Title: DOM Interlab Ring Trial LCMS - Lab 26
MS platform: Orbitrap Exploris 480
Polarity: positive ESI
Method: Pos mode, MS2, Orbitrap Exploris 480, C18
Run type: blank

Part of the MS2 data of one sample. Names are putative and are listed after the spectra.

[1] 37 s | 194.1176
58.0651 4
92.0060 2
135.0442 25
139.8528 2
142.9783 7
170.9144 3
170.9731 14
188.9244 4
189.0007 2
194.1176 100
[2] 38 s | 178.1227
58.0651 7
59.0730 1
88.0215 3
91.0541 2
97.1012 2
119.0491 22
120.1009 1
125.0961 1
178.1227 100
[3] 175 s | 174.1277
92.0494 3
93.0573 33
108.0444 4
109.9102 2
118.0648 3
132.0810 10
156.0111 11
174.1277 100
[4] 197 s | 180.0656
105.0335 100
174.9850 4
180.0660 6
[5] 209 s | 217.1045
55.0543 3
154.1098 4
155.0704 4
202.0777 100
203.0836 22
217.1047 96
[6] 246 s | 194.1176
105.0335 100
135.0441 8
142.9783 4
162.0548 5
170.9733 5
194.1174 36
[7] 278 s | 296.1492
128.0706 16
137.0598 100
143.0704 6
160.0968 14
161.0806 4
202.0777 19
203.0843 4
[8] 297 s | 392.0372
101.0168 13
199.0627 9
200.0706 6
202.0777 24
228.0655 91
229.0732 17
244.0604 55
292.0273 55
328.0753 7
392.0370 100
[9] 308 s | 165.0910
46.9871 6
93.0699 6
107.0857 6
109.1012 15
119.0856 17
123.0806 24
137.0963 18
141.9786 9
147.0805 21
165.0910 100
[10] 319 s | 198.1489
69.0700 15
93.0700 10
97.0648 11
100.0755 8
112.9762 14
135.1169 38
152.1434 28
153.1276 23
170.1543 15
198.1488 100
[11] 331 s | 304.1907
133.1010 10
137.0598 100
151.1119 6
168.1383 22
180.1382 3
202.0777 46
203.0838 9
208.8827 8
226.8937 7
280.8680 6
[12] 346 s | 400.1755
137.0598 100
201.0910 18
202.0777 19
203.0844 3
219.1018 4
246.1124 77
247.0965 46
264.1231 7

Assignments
1 (194.1176): Likely formula C11H15NO2 ([M+H]+, ion C11H16NO2+). Confidence 0.97.
Peaks:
194.1176 = precursor
135.0442 = C8H7O2+ loss of C3H9N
58.0651 = C3H8N+ loss of C8H8O2
Chance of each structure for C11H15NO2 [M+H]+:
1,3-Benzodioxolylbutanamine, CCC(N)Cc1ccc2c(c1)OCO2 (9%)
CNC(C)Cc1cccc(C(=O)O)c1 (in silico) (3%)
not listed (88%)
2 (178.1227): Ion formula C11H16NO+; adduct and structure open. Confidence 1.00.
Peaks:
178.1227 = precursor
125.0961 = C8H13O+ loss of C3H3N
119.0491 = C8H7O+ loss of C3H9N
97.1012 = C7H13+ loss of C4H3NO
91.0541 = C7H7+ loss of C4H9NO
58.0651 = C3H8N+ loss of C8H8O
3 (174.1277): Ion formula C12H16N+; adduct and structure open.
Peaks:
174.1277 = precursor
132.0810 = C9H10N+ loss of C3H6
118.0648 = C8H8N+ loss of C4H8
93.0573 = C6H7N+•
92.0494 = C6H6N+ loss of C6H10
4 (180.0656): Ion formula C9H10NO3+; adduct and structure open. Confidence 1.00.
Peaks:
180.0660 = precursor
105.0335 = C7H5O+ loss of C2H5NO2
5 (217.1045): Unknown.
6 (194.1176): Ion formula C11H16NO2+; adduct and structure open.
Peaks:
194.1174 = precursor
135.0441 = C8H7O2+ loss of C3H9N
105.0335 = C7H5O+ loss of C4H11NO
7 (296.1492): Likely formula C15H21NO5 ([M+H]+, ion C15H22NO5+). Confidence 0.99.
Peaks:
160.0968 = C7H14NO3+ loss of C8H8O2
143.0704 = C7H11O3+ loss of C8H11NO2
137.0598 = C8H9O2+ loss of C7H13NO3
128.0706 = C6H10NO2+ loss of C9H12O3
Chance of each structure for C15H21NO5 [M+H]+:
COc1cc(CNC(=O)CCCCCC(=O)O)ccc1O (in silico) (17%)
not listed (83%)
8 (392.0372): Likely formula C16H13N3O5S2 ([M+H]+, ion C16H14N3O5S2+). Likely class: Benzene and substituted derivatives. Confidence 0.93.
Peaks:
392.0370 = precursor
328.0753 = C16H14N3O3S+ loss of O2S
292.0273 = C13H10NO5S+ loss of C3H4N2S
244.0604 = C13H10NO4+ loss of C3H4N2OS2
229.0732 = C13H11NO3+•
228.0655 = C13H10NO3+ loss of C3H4N2O2S2
101.0168 = C3H5N2S+
9 (165.0910): Ion formula C10H13O2+; adduct and structure open.
Peaks:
165.0910 = precursor
147.0805 = C10H11O+ loss of H2O
137.0963 = C9H13O+ loss of CO
119.0856 = C9H11+ loss of CH2O2
109.1012 = C8H13+ loss of C2O2
107.0857 = C8H11+ loss of C2H2O2
93.0699 = C7H9+ loss of C3H4O2
10 (198.1489): Ion formula C11H20NO2+; adduct and structure open.
Peaks:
198.1488 = precursor
170.1543 = C10H20NO+ loss of CO
153.1276 = C10H17O+ loss of CH3NO
152.1434 = C10H18N+ loss of CH2O2
135.1169 = C10H15+ loss of CH5NO2
100.0755 = C5H10NO+ loss of C6H10O
97.0648 = C6H9O+ loss of C5H11NO
93.0700 = C7H9+ loss of C4H11NO2
69.0700 = C5H9+ loss of C6H11NO2
11 (304.1907): Ion formula C18H26NO3+; adduct and structure open. Likely class: Phenols.
Peaks:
168.1383 = C10H18NO+ loss of C8H8O2
151.1119 = C10H15O+ loss of C8H11NO2
137.0598 = C8H9O2+ loss of C10H17NO
133.1010 = C10H13+ loss of C8H13NO3
12 (400.1755): Likely formula C22H25NO6 ([M+H]+, ion C22H26NO6+).
Peaks:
264.1231 = C14H18NO4+ loss of C8H8O2
247.0965 = C14H15O4+ loss of C8H11NO2
246.1124 = C14H16NO3+ loss of C8H10O3
219.1018 = C13H15O3+ loss of C9H11NO3
201.0910 = C13H13O2+ loss of C9H13NO4
137.0598 = C8H9O2+
